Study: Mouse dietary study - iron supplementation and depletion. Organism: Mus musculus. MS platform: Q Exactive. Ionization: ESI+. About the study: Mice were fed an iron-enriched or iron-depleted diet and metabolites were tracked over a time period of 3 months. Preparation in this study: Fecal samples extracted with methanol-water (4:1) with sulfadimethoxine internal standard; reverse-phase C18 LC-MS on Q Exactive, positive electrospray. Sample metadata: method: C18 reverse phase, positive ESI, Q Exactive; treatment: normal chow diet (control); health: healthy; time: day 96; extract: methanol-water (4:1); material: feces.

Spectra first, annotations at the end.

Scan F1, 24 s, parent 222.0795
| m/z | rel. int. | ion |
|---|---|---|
| 82.066 | 39 |  |
| 84.045 | 27 |  |
| 87.027 | 50 | C4H7S+ |
| 88.040 | 261 | C3H6NO2+ |
| 102.055 | 112 | C4H8NO2+ |
| 110.060 | 60 | C6H8NO+ |
| 114.055 | 43 | C5H8NO2+ |
| 126.055 | 37 |  |
| 128.071 | 490 | C6H10NO2+ (C2H6O2S lost) |
| 130.069 | 57 | C6H12NS+ (C2H4O4 lost) |
| 133.032 | 470 | C5H9O2S+ (C3H7NO2 lost) |
| 138.055 | 48 | C7H8NO2+ (CH8O2S lost) |
| 144.066 | 28 |  |
| 158.064 | 30 |  |
| 162.058 | 171 | C6H12NO2S+ (C2H4O2 lost) |
| 174.076 | 23 |  |
| 176.074 | 999 | C7H14NO2S+ (CH2O2 lost) |
| 186.076 | 31 |  |
| 204.087 | 25 |  |
| 222.079 | 250 | C8H16NO4S+ precursor |
Scan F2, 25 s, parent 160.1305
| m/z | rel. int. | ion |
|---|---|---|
| 83.050 | 99 | C5H7O+ (C3H11NO lost) |
| 90.948 | 17 |  |
| 96.081 | 21 |  |
| 100.025 | 16 |  |
| 100.076 | 45 | C5H10NO+ (C3H8O lost) |
| 101.060 | 690 | C5H9O2+ (C3H9N lost) |
| 102.092 | 52 | C5H12NO+ (C3H6O lost) |
| 110.009 | 14 |  |
| 113.964 | 153 |  |
| 114.055 | 30 |  |
| 114.092 | 37 | C6H12NO+ (C2H6O lost) |
| 128.020 | 75 |  |
| 131.974 | 48 |  |
| 142.087 | 14 |  |
| 160.133 | 999 | C8H18NO2+ precursor |
Scan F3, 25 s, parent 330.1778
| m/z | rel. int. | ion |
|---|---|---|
| 84.082 | 175 | C5H10N+ |
| 85.029 | 82 | C4H5O2+ |
| 97.029 | 93 | C5H5O2+ |
| 100.076 | 94 | C5H10NO+ |
| 112.087 | 78 | C5H10N3+ |
| 115.039 | 77 | C5H7O3+ |
| 116.071 | 95 | C5H10NO2+ |
| 127.040 | 68 | C6H7O3+ |
| 128.071 | 922 | C6H10NO2+ |
| 130.087 | 50 | C6H12NO2+ |
| 133.032 | 58 |  |
| 133.050 | 73 | C5H9O4+ |
| 145.050 | 68 | C6H9O4+ |
| 150.055 | 122 | C8H8NO2+ |
| 215.115 | 51 | C8H15N4O3+ |
| 233.125 | 450 | C8H17N4O4+ (C5H7NO lost) |
| 271.129 | 107 |  |
| 312.107 | 66 |  |
| 312.164 | 51 |  |
| 312.193 | 40 |  |
| 313.151 | 129 | C13H21N4O5+ (NH3 lost) |
| 330.177 | 999 | C13H24N5O5+ precursor |
Scan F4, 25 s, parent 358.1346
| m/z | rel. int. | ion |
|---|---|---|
| 81.034 | 128 | C5H5O+ |
| 85.029 | 884 | C4H5O2+ |
| 97.029 | 629 | C5H5O2+ |
| 99.045 | 117 | C5H7O2+ |
| 109.029 | 275 | C6H5O2+ |
| 115.039 | 157 | C5H7O3+ |
| 125.024 | 145 | C6H5O3+ |
| 127.039 | 999 | C6H7O3+ |
| 133.050 | 111 | C5H9O4+ |
| 143.034 | 302 | C6H7O4+ |
| 145.050 | 673 | C6H9O4+ |
| 155.034 | 86 | C7H7O4+ |
| 161.045 | 205 | C6H9O5+ |
| 163.060 | 106 | C6H11O5+ |
| 239.055 | 140 | C11H11O6+ |
| 241.071 | 104 | C11H13O6+ |
| 243.134 | 88 |  |
| 257.066 | 104 | C11H13O7+ |
| 269.066 | 321 | C12H13O7+ (H11NO4 lost) |
| 287.076 | 443 | C12H15O8+ (H9NO3 lost) |
| 305.087 | 336 | C12H17O9+ (2 H2O + NH3 lost) |
| 323.097 | 162 | C12H19O10+ (H2O + NH3 lost) |
Scan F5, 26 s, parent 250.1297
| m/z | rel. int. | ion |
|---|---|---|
| 81.034 | 51 | C5H5O+ |
| 84.082 | 82 | C5H10N+ |
| 85.029 | 84 | C4H5O2+ |
| 88.040 | 63 | C3H6NO2+ |
| 97.029 | 80 | C5H5O2+ |
| 100.076 | 110 | C5H10NO+ |
| 101.060 | 94 | C5H9O2+ |
| 104.071 | 77 | C4H10NO2+ |
| 111.045 | 95 | C6H7O2+ |
| 112.077 | 52 | C6H10NO+ |
| 114.055 | 81 | C5H8NO2+ |
| 129.055 | 61 | C6H9O3+ |
| 133.032 | 60 |  |
| 134.033 | 271 |  |
| 141.030 | 53 |  |
| 178.086 | 61 | C10H12NO2+ (H8O4 lost) |
| 196.097 | 204 | C10H14NO3+ (3 H2O lost) |
| 202.046 | 67 |  |
| 214.107 | 217 | C10H16NO4+ (2 H2O lost) |
| 232.082 | 48 |  |
| 232.118 | 999 | C10H18NO5+ (H2O lost) |
| 250.132 | 282 | C10H20NO6+ precursor |
Scan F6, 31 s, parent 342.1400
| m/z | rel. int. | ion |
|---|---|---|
| 81.034 | 118 | C5H5O+ |
| 83.050 | 49 | C5H7O+ |
| 84.082 | 30 |  |
| 85.029 | 455 | C4H5O2+ |
| 88.040 | 36 |  |
| 97.029 | 245 | C5H5O2+ |
| 99.045 | 178 | C5H7O2+ |
| 101.024 | 29 |  |
| 109.029 | 125 | C6H5O2+ |
| 111.045 | 39 |  |
| 117.055 | 103 | C5H9O3+ |
| 127.039 | 999 | C6H7O3+ |
| 144.066 | 32 |  |
| 145.050 | 499 | C6H9O4+ |
| 163.061 | 97 | C6H11O5+ |
| 191.055 | 29 |  |
| 241.069 | 51 |  |
| 253.071 | 52 | C12H13O6+ (H11NO4 lost) |
| 271.082 | 108 | C12H15O7+ (H9NO3 lost) |
| 274.010 | 54 |  |
| 289.093 | 141 | C12H17O8+ (2 H2O + NH3 lost) |
| 307.102 | 124 | C12H19O9+ (H2O + NH3 lost) |
Scan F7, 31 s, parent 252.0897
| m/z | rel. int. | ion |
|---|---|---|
| 84.082 | 53 | C5H10N+ |
| 87.027 | 56 | C4H7S+ |
| 88.040 | 72 | C3H6NO2+ |
| 102.055 | 202 | C4H8NO2+ |
| 104.053 | 38 |  |
| 112.076 | 66 | C6H10NO+ |
| 114.055 | 111 | C5H8NO2+ |
| 120.003 | 87 |  |
| 130.086 | 30 |  |
| 132.066 | 36 |  |
| 133.032 | 593 | C5H9O2S+ |
| 136.062 | 305 |  |
| 140.071 | 114 | C7H10NO2+ |
| 142.069 | 51 | C7H12NS+ |
| 158.081 | 356 | C7H12NO3+ (C2H6O2S lost) |
| 162.059 | 34 |  |
| 188.074 | 474 | C8H14NO2S+ (CH2O2 + H2O lost) |
| 192.069 | 39 |  |
| 204.086 | 26 |  |
| 206.085 | 999 | C8H16NO3S+ (CH2O2 lost) |
| 234.042 | 27 |  |
| 252.090 | 585 | C9H18NO5S+ precursor |
Scan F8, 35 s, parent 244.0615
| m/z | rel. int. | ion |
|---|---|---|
| 84.044 | 23 | C4H6NO+ |
| 84.081 | 51 | C5H10N+ |
| 97.029 | 19 | C5H5O2+ |
| 100.076 | 41 | C5H10NO+ |
| 110.072 | 44 |  |
| 114.092 | 25 | C6H12NO+ |
| 116.071 | 42 | C5H10NO2+ |
| 134.060 | 71 | C8H8NO+ |
| 144.048 | 18 | C6H10NOS+ |
| 146.092 | 36 |  |
| 152.071 | 339 | C8H10NO2+ (H5NaO2S lost) |
| 155.014 | 21 | C5H8NaO2S+ (C3H7NO2 lost) |
| 172.040 | 18 | C5H11NNaO2S+ (C3H4O2 lost) |
| 176.030 | 49 |  |
| 176.066 | 190 |  |
| 180.012 | 22 |  |
| 181.061 | 20 |  |
| 214.016 | 31 |  |
| 226.017 | 79 |  |
| 226.070 | 73 |  |
| 227.102 | 21 |  |
| 244.061 | 999 | C8H15NNaO4S+ precursor |
Scan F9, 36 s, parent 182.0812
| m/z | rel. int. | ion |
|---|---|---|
| 91.055 | 96 | C7H7+ (C2H5NO3 lost) |
| 95.050 | 32 | C6H7O+ (C3H5NO2 lost) |
| 119.050 | 243 | C8H7O+ (CH5NO2 lost) |
| 123.044 | 366 | C7H7O2+ (C2H5NO lost) |
| 136.076 | 999 | C8H10NO+ (CH2O2 lost) |
| 137.046 | 27 |  |
| 147.044 | 202 | C9H7O2+ (H2O + NH3 lost) |
| 164.070 | 26 |  |
| 165.055 | 435 | C9H9O3+ (NH3 lost) |
| 182.081 | 115 | C9H12NO3+ precursor |
Scan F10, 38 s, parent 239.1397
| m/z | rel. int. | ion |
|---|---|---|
| 81.071 | 14 |  |
| 83.050 | 120 | C5H7O+ |
| 84.045 | 23 |  |
| 84.081 | 87 | C5H10N+ |
| 86.097 | 25 | C5H12N+ |
| 90.977 | 35 |  |
| 96.068 | 17 |  |
| 101.060 | 454 | C5H9O2+ |
| 109.076 | 87 | C6H9N2+ |
| 116.070 | 22 |  |
| 121.076 | 72 | C7H9N2+ |
| 123.056 | 36 | C6H7N2O+ |
| 124.059 | 26 |  |
| 139.087 | 601 | C7H11N2O+ |
| 151.084 | 17 |  |
| 179.057 | 17 |  |
| 179.078 | 17 |  |
| 195.070 | 16 |  |
| 209.128 | 23 |  |
| 221.091 | 23 |  |
| 224.091 | 22 |  |
| 239.139 | 999 | C12H19N2O3+ precursor |
Scan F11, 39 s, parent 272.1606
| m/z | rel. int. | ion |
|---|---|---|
| 84.081 | 57 | C5H10N+ |
| 84.960 | 32 |  |
| 100.076 | 182 | C5H10NO+ |
| 112.076 | 62 | C6H10NO+ |
| 116.071 | 682 | C5H10NO2+ |
| 127.087 | 100 | C6H11N2O+ |
| 129.102 | 33 |  |
| 133.032 | 34 |  |
| 139.087 | 57 | C7H11N2O+ |
| 140.071 | 43 | C7H10NO2+ |
| 155.082 | 32 |  |
| 157.097 | 95 | C7H13N2O2+ |
| 158.081 | 83 | C7H12NO3+ |
| 171.077 | 68 | C7H11N2O3+ |
| 173.092 | 999 | C7H13N2O3+ (C5H9NO lost) |
| 192.911 | 33 |  |
| 226.083 | 25 |  |
| 248.901 | 24 |  |
| 254.103 | 23 |  |
| 254.187 | 33 |  |
| 255.134 | 372 | C12H19N2O4+ (NH3 lost) |
| 272.161 | 382 | C12H22N3O4+ precursor |
Scan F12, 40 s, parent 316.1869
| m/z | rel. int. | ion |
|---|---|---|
| 84.081 | 29 |  |
| 100.076 | 69 | C5H10NO+ |
| 116.071 | 84 | C5H10NO2+ |
| 152.107 | 31 |  |
| 156.138 | 36 |  |
| 159.028 | 88 |  |
| 160.035 | 50 | C4H6N3O4+ |
| 193.097 | 29 |  |
| 197.129 | 41 | C10H17N2O2+ |
| 199.108 | 48 | C9H15N2O3+ |
| 217.118 | 999 | C9H17N2O4+ (C5H9NO lost) |
| 226.069 | 41 |  |
| 236.104 | 104 | C11H14N3O3+ (C3H12O2 lost) |
| 244.080 | 24 |  |
| 255.133 | 32 |  |
| 299.160 | 461 | C14H23N2O5+ (NH3 lost) |
| 316.186 | 382 | C14H26N3O5+ precursor |
Scan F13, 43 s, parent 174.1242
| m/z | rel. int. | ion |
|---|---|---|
| 84.081 | 5 |  |
| 86.061 | 30 | C4H8NO+ (C3H8N2O lost) |
| 87.045 | 234 | C4H7O2+ (C3H9N3 lost) |
| 88.088 | 22 | C3H10N3+ (C4H6O2 lost) |
| 104.071 | 133 | C4H10NO2+ (C3H6N2 lost) |
| 115.087 | 11 | C5H11N2O+ (C2H5NO lost) |
| 125.071 | 32 | C6H9N2O+ (CH7NO lost) |
| 128.053 | 9 |  |
| 128.071 | 34 | C6H10NO2+ (CH6N2 lost) |
| 129.102 | 5 |  |
| 130.966 | 14 |  |
| 143.082 | 69 | C6H11N2O2+ (CH5N lost) |
| 148.977 | 26 |  |
| 150.972 | 7 |  |
| 157.097 | 11 | C7H13N2O2+ (NH3 lost) |
| 174.124 | 999 | C7H16N3O2+ precursor |
Scan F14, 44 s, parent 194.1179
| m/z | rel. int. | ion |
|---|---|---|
| 83.050 | 58 | C5H7O+ |
| 84.081 | 19 |  |
| 94.066 | 835 | C6H8N+ |
| 101.060 | 321 | C5H9O2+ (C6H7N lost) |
| 135.044 | 62 | C8H7O2+ (C3H9N lost) |
| 141.971 | 23 |  |
| 170.973 | 33 |  |
| 194.118 | 999 | C11H16NO2+ precursor |
Scan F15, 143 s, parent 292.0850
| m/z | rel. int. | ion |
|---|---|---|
| 81.034 | 254 | C5H5O+ |
| 88.040 | 138 | C3H6NO2+ |
| 97.029 | 657 | C5H5O2+ |
| 104.053 | 790 | C4H10NS+ |
| 130.050 | 446 | C5H8NO3+ |
| 133.032 | 710 | C5H9O2S+ |
| 134.060 | 153 | C8H8NO+ |
| 150.059 | 999 | C5H12NO2S+ |
| 152.071 | 224 | C8H10NO2+ |
| 154.050 | 168 | C7H8NO3+ |
| 160.043 | 274 | C6H10NO2S+ |
| 162.058 | 110 |  |
| 170.081 | 108 | C8H12NO3+ |
| 178.054 | 281 | C6H12NO3S+ |
| 182.064 | 226 | C9H12NOS+ |
| 200.074 | 475 | C9H14NO2S+ (C2H4O4 lost) |
| 218.085 | 332 | C9H16NO3S+ (C2H2O3 lost) |
| 226.072 | 190 | C10H12NO5+ (CH6OS lost) |
| 228.070 | 118 | C10H14NO3S+ (CH2O2 + H2O lost) |
| 244.082 | 270 | C10H14NO6+ (CH4S lost) |
| 246.079 | 938 | C10H16NO4S+ (CH2O2 lost) |
| 292.085 | 571 | C11H18NO6S+ precursor |
Scan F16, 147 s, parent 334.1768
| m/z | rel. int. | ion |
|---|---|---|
| 86.097 | 381 | C5H12N+ |
| 130.065 | 116 | C9H8N+ |
| 132.045 | 31 |  |
| 148.076 | 21 |  |
| 157.076 | 49 | C10H9N2+ |
| 158.060 | 128 | C10H8NO+ |
| 159.092 | 80 | C10H11N2+ |
| 175.087 | 689 | C10H11N2O+ |
| 186.056 | 24 |  |
| 203.082 | 196 | C11H11N2O2+ |
| 204.066 | 58 | C11H10NO3+ |
| 221.092 | 999 | C11H13N2O3+ |
| 254.165 | 23 |  |
| 272.177 | 27 |  |
| 299.140 | 35 |  |
| 316.166 | 29 |  |
| 334.176 | 67 | C17H24N3O4+ precursor |
Scan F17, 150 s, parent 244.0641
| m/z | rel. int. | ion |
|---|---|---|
| 85.029 | 23 |  |
| 87.027 | 152 | C4H7S+ |
| 105.037 | 23 |  |
| 133.032 | 999 | C5H9O2S+ |
| 244.064 | 159 | C10H14NO4S+ precursor |
Scan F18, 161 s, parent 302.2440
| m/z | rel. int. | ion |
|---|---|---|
| 81.071 | 20 |  |
| 98.097 | 260 | C6H12N+ |
| 115.123 | 55 | C6H15N2+ |
| 116.107 | 999 | C6H14NO+ |
| 133.134 | 812 | C6H17N2O+ |
| 142.123 | 301 | C8H16NO+ |
| 170.118 | 100 | C9H16NO2+ |
| 203.175 | 21 |  |
| 232.202 | 24 |  |
| 284.233 | 65 | C15H30N3O2+ (H2O lost) |
| 302.244 | 711 | C15H32N3O3+ precursor |
Scan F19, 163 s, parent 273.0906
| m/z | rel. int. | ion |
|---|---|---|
| 106.066 | 77 | C7H8N+ |
| 127.087 | 23 |  |
| 128.071 | 61 | C6H10NO2+ |
| 128.091 | 25 |  |
| 133.032 | 129 | C5H9O2S+ |
| 155.082 | 19 |  |
| 156.066 | 30 | C7H10NO3+ |
| 156.086 | 19 |  |
| 161.071 | 732 | C9H9N2O+ |
| 163.087 | 16 |  |
| 179.081 | 81 | C9H11N2O2+ (C2H6O2S lost) |
| 195.076 | 19 |  |
| 209.074 | 186 | C10H13N2OS+ (CH2O2 + H2O lost) |
| 255.080 | 66 | C11H15N2O3S+ (H2O lost) |
| 273.091 | 999 | C11H17N2O4S+ precursor |
Scan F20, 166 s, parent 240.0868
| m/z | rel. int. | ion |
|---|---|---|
| 84.081 | 26 |  |
| 86.097 | 30 |  |
| 91.055 | 28 |  |
| 110.072 | 61 |  |
| 116.071 | 85 | C5H10NO2+ |
| 118.066 | 383 | C8H8N+ |
| 132.081 | 57 | C9H10N+ |
| 136.076 | 39 |  |
| 138.055 | 31 |  |
| 144.045 | 26 |  |
| 148.040 | 39 |  |
| 160.076 | 46 | C10H10NO+ (CH4O4 lost) |
| 162.055 | 92 | C9H8NO2+ (C2H6O3 lost) |
| 176.071 | 88 | C10H10NO2+ (CH2O2 + H2O lost) |
| 180.066 | 999 | C9H10NO3+ (C2H4O2 lost) |
| 194.081 | 124 | C10H12NO3+ (CH2O2 lost) |
| 204.066 | 538 | C11H10NO3+ (2 H2O lost) |
| 209.165 | 21 |  |
| 222.076 | 155 | C11H12NO4+ (H2O lost) |
| 240.086 | 207 | C11H14NO5+ precursor |
Scan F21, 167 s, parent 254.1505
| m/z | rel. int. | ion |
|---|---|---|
| 81.045 | 77 | C4H5N2+ |
| 86.097 | 34 |  |
| 95.061 | 50 | C5H7N2+ |
| 101.060 | 27 |  |
| 123.056 | 999 | C6H7N2O+ |
| 141.066 | 55 | C6H9N2O2+ |
| 154.069 | 57 |  |
| 207.126 | 21 |  |
| 212.947 | 22 |  |
| 230.957 | 22 |  |
| 254.150 | 244 | C12H20N3O3+ precursor |
Scan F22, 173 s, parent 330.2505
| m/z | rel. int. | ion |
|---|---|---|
| 84.081 | 55 | C5H10N+ |
| 85.065 | 13 |  |
| 101.108 | 19 | C5H13N2+ |
| 102.092 | 165 | C5H12NO+ |
| 119.118 | 25 | C5H15N2O+ |
| 126.103 | 18 | C6H12N3+ |
| 127.087 | 33 | C6H11N2O+ |
| 142.123 | 176 | C8H16NO+ |
| 144.113 | 414 | C6H14N3O+ |
| 161.140 | 26 | C6H17N4O+ |
| 170.118 | 67 | C9H16NO2+ |
| 171.124 | 10 |  |
| 288.229 | 9 |  |
| 295.213 | 11 |  |
| 296.197 | 40 |  |
| 312.239 | 21 | C15H30N5O2+ (H2O lost) |
| 313.224 | 13 |  |
| 330.250 | 999 | C15H32N5O3+ precursor |
Scan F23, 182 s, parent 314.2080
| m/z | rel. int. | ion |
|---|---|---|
| 83.050 | 25 |  |
| 100.076 | 139 | C5H10NO+ |
| 116.071 | 689 | C5H10NO2+ |
| 150.055 | 30 |  |
| 153.139 | 85 | C9H17N2+ |
| 154.123 | 59 | C9H16NO+ |
| 182.118 | 150 | C10H16NO2+ |
| 199.144 | 999 | C10H19N2O2+ |
| 215.139 | 246 | C10H19N2O3+ (C5H9NO lost) |
| 297.181 | 66 | C15H25N2O4+ (NH3 lost) |
| 314.208 | 108 | C15H28N3O4+ precursor |
Scan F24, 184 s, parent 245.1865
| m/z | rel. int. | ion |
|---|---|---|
| 79.055 | 90 | C6H7+ |
| 84.082 | 43 | C5H10N+ |
| 86.097 | 869 | C5H12N+ |
| 96.081 | 97 | C6H10N+ |
| 97.065 | 77 | C6H9O+ |
| 114.092 | 999 | C6H12NO+ |
| 132.102 | 735 | C6H14NO2+ |
| 182.153 | 96 |  |
| 199.107 | 112 |  |
| 199.180 | 72 | C11H23N2O+ (CH2O2 lost) |
| 210.150 | 79 | C12H20NO2+ (H2O + NH3 lost) |
| 227.175 | 39 |  |
| 228.160 | 551 | C12H22NO3+ (NH3 lost) |
| 245.186 | 981 | C12H25N2O3+ precursor |
Scan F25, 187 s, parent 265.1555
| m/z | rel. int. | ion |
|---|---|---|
| 84.081 | 21 |  |
| 100.076 | 491 | C5H10NO+ |
| 103.055 | 44 | C8H7+ |
| 107.050 | 34 |  |
| 118.087 | 32 |  |
| 120.081 | 447 | C8H10N+ |
| 131.049 | 132 | C9H7O+ |
| 149.060 | 37 |  |
| 166.087 | 286 | C9H12NO2+ (C5H9NO lost) |
| 202.123 | 365 | C13H16NO+ (CH5NO2 lost) |
| 248.128 | 999 | C14H18NO3+ (NH3 lost) |
| 265.155 | 274 | C14H21N2O3+ precursor |

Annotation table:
F1 (222.0795): Likely formula C8H15NO4S ([M+H]+, ion C8H16NO4S+).
Chance of each structure for C8H15NO4S [M+H]+: 2-(1-carboxyethylamino)-4-methylsulfanylbutanoic acid, CSCCC(NC(C)C(=O)O)C(=O)O 0.50; not listed 0.50
F2 (160.1305): Composition C8H18NO2+; not identified further.
F3 (330.1778): Likely formula C13H23N5O5 ([M+H]+, ion C13H24N5O5+).
F4 (358.1346): Likely formula C12H20O11 ([M+NH4]+, ion C12H24NO11+).
F5 (250.1297): Likely formula C10H19NO6 ([M+H]+, ion C10H20NO6+).
Chance of each structure for C10H19NO6 [M+H]+: O=C(O)CCCCNCC1(O)OCC(O)C1O 0.22; O=C(O)CCCCNCC(=O)C(O)C(O)CO (in silico) 0.07; not listed 0.71
F6 (342.1400): Likely formula C12H20O10 ([M+NH4]+, ion C12H24NO10+).
F7 (252.0897): Likely formula C9H17NO5S ([M+H]+, ion C9H18NO5S+).
Chance of each structure for C9H17NO5S [M+H]+: CSCCC(NC(C(=O)O)C(C)O)C(=O)O (in silico) 0.15; CSCCC(NC(CCO)C(=O)O)C(=O)O (in silico) 0.06; not listed 0.79
F8 (244.0615): Likely formula C8H15NO4S ([M+Na]+, ion C8H15NNaO4S+). Likely class: Carboxylic acids and derivatives. Another ion of the same compound would help confirm this.
F9 (182.0812): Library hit: Tyrosine; C9H11NO3; [M+H]+; NC(Cc1ccc(O)cc1)C(=O)O. No standard was run, so an isomer is possible.
F10 (239.1397): Composition C12H19N2O3+; not identified further.
F11 (272.1606): Likely formula C12H21N3O4 ([M+H]+, ion C12H22N3O4+).
F12 (316.1869): Likely formula C14H25N3O5 ([M+H]+, ion C14H26N3O5+).
F13 (174.1242): Likely formula C7H15N3O2 ([M+H]+, ion C7H16N3O2+).
Chance of each structure for C7H15N3O2 [M+H]+: CN=C(NC)NCCCC(=O)O (in silico) 0.23; not listed 0.77
F14 (194.1179): Composition C11H16NO2+; not identified further.
Chance of each structure for C11H16NO2 [M]+: 5-(2-methylpyridin-1-ium-1-yl)pentanoic acid, Cc1cccc[n+]1CCCCC(=O)O 0.30; 5-(4-methylpyridin-1-ium-1-yl)pentanoic acid, Cc1cc[n+](CCCCC(=O)O)cc1 0.22; Cc1ccc[n+](CCCCC(=O)O)c1 (in silico) 0.04; not listed 0.44
F15 (292.0850): Likely formula C11H17NO6S ([M+H]+, ion C11H18NO6S+).
Chance of each structure for C11H17NO6S [M+H]+: CSCCC(NC(=O)C(=O)CCCC(=O)O)C(=O)O (in silico) 0.10; CSCCC(NC(=O)CCCC(=O)C(=O)O)C(=O)O (in silico) 0.08; not listed 0.82
F16 (334.1768): Likely formula C17H23N3O4 ([M+H]+, ion C17H24N3O4+).
Chance of each structure for C17H23N3O4 [M+H]+: CC(C)CC(N)C(=O)NC(CC1C(=O)Nc2ccccc21)C(=O)O (in silico) 0.11; not listed 0.89
F17 (244.0641): C10H14NO4S+ fits the precursor and fragments; [M+H]+ of C10H13NO4S. Structure not assigned.
F18 (302.2440): Likely formula C15H31N3O3 ([M+H]+, ion C15H32N3O3+).
F19 (273.0906): Likely formula C11H16N2O4S ([M+H]+, ion C11H17N2O4S+).
F20 (240.0868): Likely formula C11H13NO5 ([M+H]+, ion C11H14NO5+).
F21 (254.1505): Ion C12H20N3O3+; neutral C12H19N3O3, RDBE 5; structure open.
F22 (330.2505): Likely formula C15H31N5O3 ([M+H]+, ion C15H32N5O3+). Likely class: Carboxylic acids and derivatives.
Chance of each structure for C15H31N5O3 [M+H]+: CCCC(=O)NC(C(=O)NC(CO)CCCNC(=N)N)C(C)C (in silico) 0.15; CC(C)C(=O)NC(C(=O)NC(CO)CCCNC(=N)N)C(C)C (in silico) 0.03; not listed 0.82
F23 (314.2080): Likely formula C15H27N3O4 ([M+H]+, ion C15H28N3O4+).
F24 (245.1865): Likely formula C12H24N2O3 ([M+H]+, ion C12H25N2O3+). Likely class: Carboxylic acids and derivatives.
Chance of each structure for C12H24N2O3 [M+H]+: 2-(6-aminohexanoylamino)-4-methylpentanoic acid, CC(C)CC(NC(=O)CCCCCN)C(=O)O 0.22; 2-(6-aminohexanoylamino)-3-methylpentanoic acid, CCC(C)C(NC(=O)CCCCCN)C(=O)O 0.08; N-(6-aminohexanoyl)-6-aminohexanoic acid, NCCCCCC(=O)NCCCCCC(=O)O 0.07; not listed 0.63
F25 (265.1555): Composition C14H21N2O3+; not identified further. Likely class: Carboxylic acids and derivatives.
